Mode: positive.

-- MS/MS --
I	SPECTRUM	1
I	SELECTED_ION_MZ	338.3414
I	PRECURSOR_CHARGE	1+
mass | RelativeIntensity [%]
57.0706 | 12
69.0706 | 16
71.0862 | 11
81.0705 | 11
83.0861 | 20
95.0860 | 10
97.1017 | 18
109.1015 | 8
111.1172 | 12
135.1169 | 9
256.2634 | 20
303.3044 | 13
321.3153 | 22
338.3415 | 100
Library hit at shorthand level: FA 22:1 amide | C22H43NO | [M+H]+. (fatty acid amide). tR 12.8 min.
Annotated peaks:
57.0706 = C4H9+
69.0706 = C5H9+
71.0862 = C5H11+
81.0705 = C6H9+
83.0861 = C6H11+
95.0860 = C7H11+
97.1017 = C7H13+
109.1015 = C8H13+
111.1172 = C8H15+
135.1169 = C10H15+
303.3044 = C22H39+ loss of H2O + NH3
321.3153 = C22H41O+ loss of NH3
338.3415 = C22H44NO+ (precursor)

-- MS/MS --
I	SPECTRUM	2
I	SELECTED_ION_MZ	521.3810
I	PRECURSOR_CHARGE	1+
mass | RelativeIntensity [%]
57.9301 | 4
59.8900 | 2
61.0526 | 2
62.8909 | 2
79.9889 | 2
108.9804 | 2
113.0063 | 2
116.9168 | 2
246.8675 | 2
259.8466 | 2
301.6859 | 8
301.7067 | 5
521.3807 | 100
No annotation. tR 12.8 min.

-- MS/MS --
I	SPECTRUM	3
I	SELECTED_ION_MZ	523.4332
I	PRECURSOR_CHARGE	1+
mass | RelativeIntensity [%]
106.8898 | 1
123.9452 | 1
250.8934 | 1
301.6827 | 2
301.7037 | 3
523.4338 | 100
No annotation. tR 12.9 min.

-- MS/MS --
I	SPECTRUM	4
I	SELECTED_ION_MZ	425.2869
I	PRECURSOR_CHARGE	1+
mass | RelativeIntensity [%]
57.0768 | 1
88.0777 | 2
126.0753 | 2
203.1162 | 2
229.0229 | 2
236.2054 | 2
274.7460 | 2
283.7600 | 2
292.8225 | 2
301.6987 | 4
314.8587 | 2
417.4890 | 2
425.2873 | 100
Unassigned. tR 12.9 min.

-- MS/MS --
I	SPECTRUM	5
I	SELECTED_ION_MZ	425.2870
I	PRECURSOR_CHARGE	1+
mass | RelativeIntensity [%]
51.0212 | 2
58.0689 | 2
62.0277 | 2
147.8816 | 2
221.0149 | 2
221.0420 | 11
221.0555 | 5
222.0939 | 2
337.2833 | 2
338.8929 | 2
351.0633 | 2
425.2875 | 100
Unknown. tR 13.0 min.

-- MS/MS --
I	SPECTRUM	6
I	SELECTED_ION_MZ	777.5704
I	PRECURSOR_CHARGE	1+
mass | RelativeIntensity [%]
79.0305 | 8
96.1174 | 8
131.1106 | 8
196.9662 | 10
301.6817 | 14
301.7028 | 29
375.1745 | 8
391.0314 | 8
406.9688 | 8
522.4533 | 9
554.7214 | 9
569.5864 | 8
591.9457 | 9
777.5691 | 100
No annotation. tR 13.2 min.

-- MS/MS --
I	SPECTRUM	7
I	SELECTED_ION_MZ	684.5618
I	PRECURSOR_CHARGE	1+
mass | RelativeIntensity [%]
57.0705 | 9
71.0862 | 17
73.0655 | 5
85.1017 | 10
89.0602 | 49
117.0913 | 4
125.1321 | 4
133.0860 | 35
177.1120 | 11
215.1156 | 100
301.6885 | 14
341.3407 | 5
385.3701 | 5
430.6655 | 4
The ion is C36H78NO10+. Likely class: Organooxygen compounds. (p = 1.00). tR 13.3 min.
Annotated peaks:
57.0705 = C4H9+
71.0862 = C5H11+
73.0655 = C4H9O+
85.1017 = C6H13+
117.0913 = C6H13O2+

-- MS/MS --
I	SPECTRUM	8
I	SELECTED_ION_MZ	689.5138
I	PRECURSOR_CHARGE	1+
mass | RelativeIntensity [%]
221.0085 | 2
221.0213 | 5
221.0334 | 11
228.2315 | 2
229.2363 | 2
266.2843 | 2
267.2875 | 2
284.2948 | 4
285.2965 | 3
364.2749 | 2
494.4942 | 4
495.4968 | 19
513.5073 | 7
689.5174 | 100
Unassigned. tR 13.3 min.

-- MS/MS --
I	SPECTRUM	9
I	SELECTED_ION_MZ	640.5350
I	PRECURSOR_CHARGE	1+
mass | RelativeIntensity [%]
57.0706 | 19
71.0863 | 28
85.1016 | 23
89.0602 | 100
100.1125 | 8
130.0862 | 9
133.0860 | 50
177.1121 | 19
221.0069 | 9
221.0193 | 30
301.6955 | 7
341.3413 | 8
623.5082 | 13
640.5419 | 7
C34H74NO9+; most likely C34H70O9 as [M+NH4]+. No structure assigned. Likely class: Organooxygen compounds. (p = 0.95). tR 13.3 min.
Annotated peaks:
57.0706 = C4H9+
71.0863 = C5H11+
85.1016 = C6H13+
341.3413 = C22H45O2+
640.5419 = C34H74NO9+ (precursor)
Chance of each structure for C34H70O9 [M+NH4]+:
0.30 CCCCCCCCCCCCCCCCCCOCCOCCOCCOCCOCCOCCOCCOCCO
0.70 other

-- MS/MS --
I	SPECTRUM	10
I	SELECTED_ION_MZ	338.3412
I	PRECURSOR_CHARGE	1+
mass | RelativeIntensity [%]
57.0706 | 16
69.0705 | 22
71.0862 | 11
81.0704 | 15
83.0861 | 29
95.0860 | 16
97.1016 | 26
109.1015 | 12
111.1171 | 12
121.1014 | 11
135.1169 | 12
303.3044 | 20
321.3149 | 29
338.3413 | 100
The ion is C22H44NO+. Likely class: Fatty Acyls. (p = 1.00). tR 13.6 min.
Annotated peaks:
57.0706 = C4H9+
69.0705 = C5H9+
71.0862 = C5H11+
81.0704 = C6H9+
83.0861 = C6H11+
95.0860 = C7H11+
97.1016 = C7H13+
109.1015 = C8H13+
111.1171 = C8H15+
121.1014 = C9H13+
135.1169 = C10H15+
303.3044 = C22H39+ loss of H2O + NH3
321.3149 = C22H41O+ loss of NH3
338.3413 = C22H44NO+ (precursor)

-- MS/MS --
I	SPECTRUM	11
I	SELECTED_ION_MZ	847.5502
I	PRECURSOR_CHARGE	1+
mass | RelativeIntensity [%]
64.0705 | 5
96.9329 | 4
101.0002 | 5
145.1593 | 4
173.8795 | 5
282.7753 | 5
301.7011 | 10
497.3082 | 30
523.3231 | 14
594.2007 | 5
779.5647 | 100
No annotation. tR 13.7 min.

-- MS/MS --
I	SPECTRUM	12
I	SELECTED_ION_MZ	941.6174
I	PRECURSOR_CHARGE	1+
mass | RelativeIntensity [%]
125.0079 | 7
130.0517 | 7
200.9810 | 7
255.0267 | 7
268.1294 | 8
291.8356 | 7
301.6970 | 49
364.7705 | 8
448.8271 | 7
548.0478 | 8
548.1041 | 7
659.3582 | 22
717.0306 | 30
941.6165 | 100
Unknown. tR 13.7 min.

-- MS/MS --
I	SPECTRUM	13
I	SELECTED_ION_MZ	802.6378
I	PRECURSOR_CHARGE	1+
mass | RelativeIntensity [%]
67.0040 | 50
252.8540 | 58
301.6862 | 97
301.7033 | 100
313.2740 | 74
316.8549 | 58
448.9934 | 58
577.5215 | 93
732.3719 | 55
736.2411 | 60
Not annotated. tR 13.7 min.

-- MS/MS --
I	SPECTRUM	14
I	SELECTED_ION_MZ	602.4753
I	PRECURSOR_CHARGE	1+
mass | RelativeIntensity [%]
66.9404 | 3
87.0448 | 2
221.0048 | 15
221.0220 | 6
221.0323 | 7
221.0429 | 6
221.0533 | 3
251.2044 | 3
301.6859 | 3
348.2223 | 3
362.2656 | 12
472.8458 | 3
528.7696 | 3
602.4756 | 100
Not annotated. tR 13.8 min.

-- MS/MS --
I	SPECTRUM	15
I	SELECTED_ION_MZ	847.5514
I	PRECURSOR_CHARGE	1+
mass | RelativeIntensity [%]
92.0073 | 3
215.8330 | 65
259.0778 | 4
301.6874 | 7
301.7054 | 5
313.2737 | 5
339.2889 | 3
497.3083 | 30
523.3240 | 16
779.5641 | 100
No annotation. tR 13.8 min.

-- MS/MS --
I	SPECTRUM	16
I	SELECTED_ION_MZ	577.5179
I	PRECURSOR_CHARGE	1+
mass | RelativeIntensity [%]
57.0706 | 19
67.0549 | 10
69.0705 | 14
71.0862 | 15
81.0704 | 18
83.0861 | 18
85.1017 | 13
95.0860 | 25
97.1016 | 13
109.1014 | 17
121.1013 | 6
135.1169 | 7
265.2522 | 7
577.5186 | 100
The ion is C37H69O4+. Likely class: Glycerolipids. (p = 1.00). tR 13.8 min.
Annotated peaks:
57.0706 = C4H9+
67.0549 = C5H7+
69.0705 = C5H9+
71.0862 = C5H11+
81.0704 = C6H9+
83.0861 = C6H11+
85.1017 = C6H13+
95.0860 = C7H11+
97.1016 = C7H13+
109.1014 = C8H13+
121.1013 = C9H13+
135.1169 = C10H15+
265.2522 = C18H33O+
577.5186 = C37H69O4+ (precursor)

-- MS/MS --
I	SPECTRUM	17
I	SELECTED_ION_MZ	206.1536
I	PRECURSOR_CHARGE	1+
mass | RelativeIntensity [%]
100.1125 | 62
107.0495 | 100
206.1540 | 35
C13H20NO+; most likely C13H19NO as [M+H]+. No structure assigned. Likely class: Phenols. (p = 0.98). tR 13.8 min.
Annotated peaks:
100.1125 = C6H14N+
107.0495 = C7H7O+ loss of C6H13N
206.1540 = C13H20NO+ (precursor)
Chance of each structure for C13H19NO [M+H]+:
0.46 2-[(cyclohexylamino)methyl]phenol, Oc1ccccc1CNC1CCCCC1
0.54 other

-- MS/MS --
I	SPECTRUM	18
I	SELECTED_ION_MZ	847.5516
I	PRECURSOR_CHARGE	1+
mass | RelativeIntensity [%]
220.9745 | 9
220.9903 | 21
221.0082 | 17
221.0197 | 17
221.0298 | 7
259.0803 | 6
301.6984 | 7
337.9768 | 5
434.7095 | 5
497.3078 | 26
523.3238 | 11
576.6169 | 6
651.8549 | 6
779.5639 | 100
No annotation. tR 13.9 min.

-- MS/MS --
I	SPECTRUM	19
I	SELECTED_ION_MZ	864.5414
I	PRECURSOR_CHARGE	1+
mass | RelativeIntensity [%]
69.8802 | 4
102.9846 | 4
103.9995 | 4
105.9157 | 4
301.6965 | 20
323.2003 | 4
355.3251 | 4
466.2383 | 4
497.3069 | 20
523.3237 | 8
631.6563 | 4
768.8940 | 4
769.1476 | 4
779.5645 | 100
No confident match or formula. tR 13.9 min.

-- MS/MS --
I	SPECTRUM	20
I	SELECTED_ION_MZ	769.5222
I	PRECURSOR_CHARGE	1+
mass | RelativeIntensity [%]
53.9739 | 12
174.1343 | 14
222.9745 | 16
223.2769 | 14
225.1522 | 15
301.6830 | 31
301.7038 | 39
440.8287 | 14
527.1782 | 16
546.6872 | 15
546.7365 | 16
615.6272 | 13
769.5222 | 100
Unknown. tR 14.0 min.

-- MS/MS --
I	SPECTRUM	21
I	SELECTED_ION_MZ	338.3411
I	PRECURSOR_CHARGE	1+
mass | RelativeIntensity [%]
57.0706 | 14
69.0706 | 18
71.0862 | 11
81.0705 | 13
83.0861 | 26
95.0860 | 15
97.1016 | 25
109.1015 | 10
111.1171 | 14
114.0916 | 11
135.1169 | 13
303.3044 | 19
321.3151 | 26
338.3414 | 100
C22H44NO+; most likely C22H43NO as [M+H]+. No structure assigned. Likely class: Fatty Acyls. (p = 0.98). tR 14.0 min.
Annotated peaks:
57.0706 = C4H9+
69.0706 = C5H9+
71.0862 = C5H11+
81.0705 = C6H9+
83.0861 = C6H11+
95.0860 = C7H11+
97.1016 = C7H13+
109.1015 = C8H13+
111.1171 = C8H15+
114.0916 = C6H12NO+
135.1169 = C10H15+
303.3044 = C22H39+ loss of H2O + NH3
321.3151 = C22H41O+ loss of NH3
338.3414 = C22H44NO+ (precursor)

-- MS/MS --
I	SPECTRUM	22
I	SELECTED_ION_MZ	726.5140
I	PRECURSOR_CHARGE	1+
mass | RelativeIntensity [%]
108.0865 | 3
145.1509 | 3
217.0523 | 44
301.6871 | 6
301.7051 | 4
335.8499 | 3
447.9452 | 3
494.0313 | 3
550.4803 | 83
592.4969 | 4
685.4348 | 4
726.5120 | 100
No annotation. tR 14.1 min.

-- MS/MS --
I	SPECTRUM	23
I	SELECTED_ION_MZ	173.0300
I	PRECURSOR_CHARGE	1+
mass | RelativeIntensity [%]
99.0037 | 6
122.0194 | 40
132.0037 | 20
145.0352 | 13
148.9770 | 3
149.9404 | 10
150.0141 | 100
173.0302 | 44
Unassigned. tR 14.3 min.

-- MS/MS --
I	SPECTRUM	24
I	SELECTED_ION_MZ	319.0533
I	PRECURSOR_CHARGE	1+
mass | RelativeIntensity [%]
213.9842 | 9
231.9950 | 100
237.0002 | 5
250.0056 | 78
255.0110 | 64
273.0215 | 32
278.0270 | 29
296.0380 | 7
Not annotated. tR 14.3 min.

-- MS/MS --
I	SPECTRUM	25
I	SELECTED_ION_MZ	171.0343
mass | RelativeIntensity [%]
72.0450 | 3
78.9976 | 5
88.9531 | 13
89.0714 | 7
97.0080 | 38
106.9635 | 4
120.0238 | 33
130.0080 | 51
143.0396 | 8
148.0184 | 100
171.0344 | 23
Unassigned. tR 14.3 min.

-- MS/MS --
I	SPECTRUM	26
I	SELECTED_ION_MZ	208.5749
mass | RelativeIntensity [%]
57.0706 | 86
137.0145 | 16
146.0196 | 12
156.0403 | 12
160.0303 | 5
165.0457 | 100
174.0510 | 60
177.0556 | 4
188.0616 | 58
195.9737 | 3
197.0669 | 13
No annotation. tR 14.3 min.

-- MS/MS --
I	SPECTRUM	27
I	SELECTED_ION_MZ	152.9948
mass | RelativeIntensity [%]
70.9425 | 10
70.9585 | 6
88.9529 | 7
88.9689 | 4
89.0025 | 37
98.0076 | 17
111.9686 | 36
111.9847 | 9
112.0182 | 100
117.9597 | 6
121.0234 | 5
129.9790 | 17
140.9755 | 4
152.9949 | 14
No annotation. tR 14.3 min.

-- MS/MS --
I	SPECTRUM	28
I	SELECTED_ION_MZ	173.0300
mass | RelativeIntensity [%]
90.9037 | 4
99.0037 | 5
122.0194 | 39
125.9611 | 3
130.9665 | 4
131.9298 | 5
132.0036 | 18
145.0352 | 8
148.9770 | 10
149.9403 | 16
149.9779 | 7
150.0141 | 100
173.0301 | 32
No confident match or formula. tR 14.4 min.

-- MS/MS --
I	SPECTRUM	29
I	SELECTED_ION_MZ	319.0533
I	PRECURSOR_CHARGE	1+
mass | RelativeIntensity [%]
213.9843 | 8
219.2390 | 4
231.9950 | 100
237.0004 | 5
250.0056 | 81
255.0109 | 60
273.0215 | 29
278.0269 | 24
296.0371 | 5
Unassigned. tR 14.4 min.

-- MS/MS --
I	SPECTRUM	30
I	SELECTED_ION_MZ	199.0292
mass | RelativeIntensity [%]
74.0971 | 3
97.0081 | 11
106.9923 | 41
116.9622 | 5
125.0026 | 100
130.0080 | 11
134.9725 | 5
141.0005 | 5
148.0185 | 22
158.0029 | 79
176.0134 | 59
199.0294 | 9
Not annotated. tR 14.4 min.

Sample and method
Source given for the study: Synechococcus and Environmental
MS platform: Q-Exactive HF
Preparation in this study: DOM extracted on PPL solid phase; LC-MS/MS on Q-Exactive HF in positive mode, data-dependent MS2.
Run details: method: Q-Exactive HF, positive mode, MS2
Title: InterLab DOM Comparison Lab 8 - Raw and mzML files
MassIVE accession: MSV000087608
